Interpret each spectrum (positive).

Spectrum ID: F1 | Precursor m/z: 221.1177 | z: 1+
83.049 [1357] <C5H7O+>;
85.029 [3804] <C4H5O2+>;
133.101 [513] <C10H13+ loss of C3H4O3>;
137.060 [406] <C8H9O2+ loss of C5H8O>;
137.096 [2484] <C9H13O+ loss of C4H4O2>;
161.060 [663] <C10H9O2+ loss of C3H8O>;
161.096 [10000] <C11H13O+ loss of C2H4O2>;
163.076 [1482] <C10H11O2+ loss of C3H6O>;
165.055 [5562] <C9H9O3+ loss of C4H8>;
179.107 [418] <C11H15O2+ loss of C2H2O>;
203.107 [5098] <C13H15O2+ loss of H2O>;
221.117 [2242] <C13H17O3+ precursor>
$$$$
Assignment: Ion formula C13H17O3+; adduct and structure open. Eluted at 6.6 min.

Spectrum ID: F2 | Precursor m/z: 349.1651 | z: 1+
119.086 [2949] <C9H11+>;
135.081 [2686] <C9H11O+>;
157.102 [2825] <C12H13+>;
159.117 [2983] <C12H15+>;
171.117 [3059] <C13H15+>;
183.117 [2964] <C14H15+>;
197.133 [2708] <C15H17+>;
201.091 [2671] <C13H13O2+>;
211.113 [2781] <C15H15O+>;
225.128 [3225] <C16H17O+>;
229.122 [3345] <C15H17O2+>;
243.139 [4473] <C16H19O2+>;
257.154 [3723] <C17H21O2+ loss of C2H4O4>;
271.134 [4556] <C17H19O3+ loss of C2H6O3>;
285.149 [5815] <C18H21O3+ loss of CH2O2 + H2O>;
289.145 [2793] <C17H21O4+ loss of C2H4O2>;
303.160 [5176] <C18H23O4+ loss of CH2O2>;
313.144 [3601] <C19H21O4+ loss of 2 H2O>;
313.181 [3105];
331.155 [7261] <C19H23O5+ loss of H2O>;
331.191 [3826];
349.166 [10000] <C19H25O6+ precursor>
$$$$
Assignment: Ion formula C19H25O6+; adduct and structure open. Eluted at 6.7 min.

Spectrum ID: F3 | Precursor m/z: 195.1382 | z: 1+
85.065 [999] <C5H9O+>;
89.060 [680];
93.070 [1646] <C7H9+>;
95.086 [491] <C7H11+>;
107.086 [2045] <C8H11+ loss of C4H8O2>;
109.101 [1091] <C8H13+ loss of C4H6O2>;
111.081 [1466] <C7H11O+ loss of C5H8O>;
119.086 [2035] <C9H11+ loss of C3H8O2>;
121.065 [1772] <C8H9O+ loss of C4H10O>;
121.101 [8398] <C9H13+ loss of C3H6O2>;
135.081 [1310] <C9H11O+ loss of C3H8O>;
135.117 [1721] <C10H15+ loss of C2H4O2>;
137.096 [10000] <C9H13O+ loss of C3H6O>;
149.060 [1318];
149.096 [1094] <C10H13O+ loss of C2H6O>;
149.133 [2390] <C11H17+ loss of CH2O2>;
153.091 [658] <C9H13O2+ loss of C3H6>;
159.117 [860] <C12H15+ loss of 2 H2O>;
177.091 [2163];
177.128 [3174] <C12H17O+ loss of H2O>;
195.138 [4021] <C12H19O2+ precursor>
$$$$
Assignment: Ion formula C12H19O2+; adduct and structure open. Eluted at 6.7 min.

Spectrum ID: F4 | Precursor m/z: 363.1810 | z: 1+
95.049 [1830] <C6H7O+>;
107.086 [2118] <C8H11+>;
145.101 [2019] <C11H13+>;
149.060 [2184] <C9H9O2+>;
151.076 [2404] <C9H11O2+>;
157.101 [1792] <C12H13+>;
171.117 [1776] <C13H15+>;
173.096 [2328] <C12H13O+>;
191.071 [2729] <C11H11O3+>;
215.107 [2000] <C14H15O2+>;
239.144 [1802] <C17H19O+>;
243.138 [2185] <C16H19O2+>;
257.154 [2358] <C17H21O2+>;
267.138 [1812] <C18H19O2+ loss of C2H8O4>;
281.154 [1996] <C19H21O2+ loss of CH6O4>;
285.149 [4038] <C18H21O3+ loss of C2H6O3>;
299.165 [3711] <C19H23O3+ loss of CH2O2 + H2O>;
303.160 [7153] <C18H23O4+ loss of C2H4O2>;
317.176 [3276] <C19H25O4+ loss of CH2O2>;
327.160 [3674] <C20H23O4+ loss of 2 H2O>;
345.170 [10000] <C20H25O5+ loss of H2O>;
363.181 [6987] <C20H27O6+ precursor>
$$$$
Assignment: C20H27O6+; most likely C20H26O6 as [M+H]+. No structure assigned. Eluted at 6.8 min.

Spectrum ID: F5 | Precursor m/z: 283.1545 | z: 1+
89.060 [3010] <C4H9O2+>;
107.086 [5703] <C8H11+>;
111.081 [2888] <C7H11O+>;
113.060 [5630] <C6H9O2+>;
123.081 [3154] <C8H11O+>;
125.096 [2812] <C8H13O+>;
161.096 [3682] <C11H13O+>;
163.112 [3164] <C11H15O+>;
173.060 [3564];
177.128 [2578] <C12H17O+>;
181.086 [10000] <C10H13O3+>;
181.122 [4253] <C11H17O2+>;
189.091 [4377] <C12H13O2+ loss of C3H10O3>;
205.087 [3848] <C12H13O3+ loss of C3H10O2>;
205.123 [4644] <C13H17O2+ loss of C2H6O3>;
207.102 [3032] <C12H15O3+ loss of C3H8O2>;
221.118 [4500] <C13H17O3+ loss of C2H6O2>;
223.133 [8896] <C13H19O3+ loss of C2H4O2>;
225.112 [2908] <C12H17O4+ loss of C3H6O>;
237.112 [3113] <C13H17O4+ loss of C2H6O>;
265.144 [6523] <C15H21O4+ loss of H2O>;
283.152 [2644] <C15H23O5+ precursor>
$$$$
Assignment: C15H23O5+; most likely C15H22O5 as [M+H]+. No structure assigned. Eluted at 6.8 min.

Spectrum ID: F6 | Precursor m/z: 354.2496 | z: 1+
87.044 [1013] <C4H7O2+>;
131.071 [564] <C6H11O3+>;
145.086 [10000] <C7H13O3+>;
319.154 [536];
337.164 [466]
$$$$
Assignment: C16H36NO7+; most likely C16H32O7 as [M+NH4]+. No structure assigned. Eluted at 6.8 min.

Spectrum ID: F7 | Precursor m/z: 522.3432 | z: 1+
81.070 [301] <C6H9+>;
91.055 [248] <C7H7+>;
93.070 [426] <C7H9+>;
95.049 [244] <C6H7O+>;
95.086 [272] <C7H11+>;
107.086 [240] <C8H11+>;
109.065 [306] <C7H9O+>;
110.097 [5894] <C7H12N+>;
416.317 [944] <C26H42NO3+>;
434.327 [2354] <C26H44NO4+ loss of C3H4O3>;
486.323 [516] <C29H44NO5+ loss of 2 H2O>;
504.333 [1888] <C29H46NO6+ loss of H2O>;
522.344 [10000] <C29H48NO7+ precursor>
$$$$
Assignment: Ion formula C29H48NO7+; adduct and structure open. Eluted at 6.9 min.

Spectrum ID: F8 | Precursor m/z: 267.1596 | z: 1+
107.086 [2107] <C8H11+>;
119.086 [3167] <C9H11+>;
133.101 [2301] <C10H13+>;
147.081 [2766] <C10H11O+>;
147.117 [2330] <C11H15+>;
151.076 [6304] <C9H11O2+>;
161.096 [2588] <C11H13O+>;
163.076 [1879] <C10H11O2+>;
165.091 [2153] <C10H13O2+>;
175.076 [2421];
189.091 [2446] <C12H13O2+ loss of C3H10O2>;
189.128 [5259] <C13H17O+ loss of C2H6O3>;
193.086 [5337] <C11H13O3+ loss of C4H10O>;
207.102 [2664] <C12H15O3+ loss of C3H8O>;
207.138 [3223] <C13H19O2+ loss of C2H4O2>;
211.097 [2908] <C11H15O4+ loss of C4H8>;
217.123 [1891] <C14H17O2+ loss of CH6O2>;
231.138 [1863] <C15H19O2+ loss of 2 H2O>;
235.097 [1998];
235.133 [4604] <C14H19O3+ loss of CH4O>;
249.149 [5825] <C15H21O3+ loss of H2O>;
267.160 [10000] <C15H23O4+ precursor>
$$$$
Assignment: Ion formula C15H23O4+; adduct and structure open. Eluted at 6.9 min.

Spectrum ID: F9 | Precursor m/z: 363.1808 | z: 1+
93.070 [2795] <C7H9+>;
109.065 [2917] <C7H9O+>;
119.086 [3376] <C9H11+>;
145.101 [2837] <C11H13+>;
157.102 [3264] <C12H13+>;
171.117 [3328] <C13H15+>;
173.096 [3125] <C12H13O+>;
197.132 [2795] <C15H17+>;
199.112 [2993] <C14H15O+>;
239.144 [3088] <C17H19O+>;
243.138 [3376] <C16H19O2+>;
257.154 [3872] <C17H21O2+>;
267.139 [3113] <C18H19O2+ loss of C2H8O4>;
271.170 [3552] <C18H23O2+ loss of C2H4O4>;
281.154 [3228] <C19H21O2+ loss of CH6O4>;
285.149 [5020] <C18H21O3+ loss of C2H6O3>;
299.165 [5859] <C19H23O3+ loss of CH2O2 + H2O>;
303.160 [3704] <C18H23O4+ loss of C2H4O2>;
317.176 [4373] <C19H25O4+ loss of CH2O2>;
327.160 [5264] <C20H23O4+ loss of 2 H2O>;
345.171 [7729] <C20H25O5+ loss of H2O>;
363.181 [10000] <C20H27O6+ precursor>
$$$$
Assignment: C20H27O6+; most likely C20H26O6 as [M+H]+. No structure assigned. Eluted at 6.9 min.

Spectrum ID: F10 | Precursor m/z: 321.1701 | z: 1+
109.065 [2002] <C7H9O+>;
119.086 [1924] <C9H11+>;
133.101 [1937] <C10H13+>;
145.101 [2474] <C11H13+>;
157.102 [1884] <C12H13+>;
159.117 [1993] <C12H15+>;
173.096 [1943] <C12H13O+>;
187.112 [2028] <C13H15O+>;
201.091 [2090] <C13H13O2+>;
201.127 [1917] <C14H17O+>;
203.107 [1826] <C13H15O2+>;
215.109 [1931];
215.145 [2289];
229.122 [2112] <C15H17O2+ loss of C3H8O3>;
243.102 [1827] <C15H15O3+ loss of C3H10O2>;
243.138 [3127] <C16H19O2+ loss of C2H6O3>;
257.154 [3962] <C17H21O2+ loss of CH2O2 + H2O>;
261.149 [2610] <C16H21O3+ loss of C2H4O2>;
275.165 [3232] <C17H23O3+ loss of CH2O2>;
285.149 [3027] <C18H21O3+ loss of 2 H2O>;
303.160 [5845] <C18H23O4+ loss of H2O>;
321.170 [10000] <C18H25O5+ precursor>
$$$$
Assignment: C18H25O5+; most likely C18H24O5 as [M+H]+. No structure assigned. Eluted at 6.9 min.

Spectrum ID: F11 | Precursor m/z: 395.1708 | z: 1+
107.086 [4998] <C8H11+>;
109.065 [4617] <C7H9O+>;
133.101 [4861] <C10H13+>;
171.117 [4998] <C13H15+>;
187.112 [4668] <C13H15O+>;
215.108 [5366] <C14H15O2+>;
229.123 [6294] <C15H17O2+>;
257.118 [6558] <C16H17O3+>;
271.133 [6562] <C17H19O3+>;
285.112 [5405] <C17H17O4+>;
285.149 [4709] <C18H21O3+>;
299.129 [5562] <C18H19O4+ loss of C2H8O4>;
299.165 [5049] <C19H23O3+ loss of CH4O5>;
303.160 [8301] <C18H23O4+ loss of C2H4O4>;
317.139 [7656] <C18H21O5+ loss of C2H6O3>;
331.154 [5239] <C19H23O5+ loss of CH2O2 + H2O>;
345.134 [4939] <C19H21O6+ loss of CH6O2>;
345.171 [5859];
363.146 [5547];
377.154 [5977];
377.204 [5151];
395.169 [10000] <C20H27O8+ precursor>
$$$$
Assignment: C20H27O8+; most likely C20H26O8 as [M+H]+. No structure assigned. Eluted at 6.9 min.

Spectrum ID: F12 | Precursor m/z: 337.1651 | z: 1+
93.070 [3201] <C7H9+>;
105.070 [3101] <C8H9+>;
107.086 [3369] <C8H11+>;
109.101 [3269] <C8H13+>;
119.086 [3181] <C9H11+>;
157.102 [3599] <C12H13+>;
161.096 [3308] <C11H13O+>;
171.117 [3486] <C13H15+>;
173.096 [3689] <C12H13O+>;
199.112 [3394] <C14H15O+>;
213.128 [3621] <C15H17O+>;
217.122 [3726] <C14H17O2+>;
231.138 [4824] <C15H19O2+>;
245.154 [4546] <C16H21O2+ loss of C2H4O4>;
259.134 [8760] <C16H19O3+ loss of C2H6O3>;
273.149 [6812] <C17H21O3+ loss of CH2O2 + H2O>;
277.144 [3752] <C16H21O4+ loss of C2H4O2>;
291.160 [4597] <C17H23O4+ loss of CH2O2>;
301.144 [4788] <C18H21O4+ loss of 2 H2O>;
319.155 [10000] <C18H23O5+ loss of H2O>;
319.191 [3298];
337.164 [9419] <C18H25O6+ precursor>
$$$$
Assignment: C18H25O6+; most likely C18H24O6 as [M+H]+. No structure assigned. Eluted at 6.9 min.

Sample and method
Source given for the study: environmental samples
Instrument: Q Exactive
Preparation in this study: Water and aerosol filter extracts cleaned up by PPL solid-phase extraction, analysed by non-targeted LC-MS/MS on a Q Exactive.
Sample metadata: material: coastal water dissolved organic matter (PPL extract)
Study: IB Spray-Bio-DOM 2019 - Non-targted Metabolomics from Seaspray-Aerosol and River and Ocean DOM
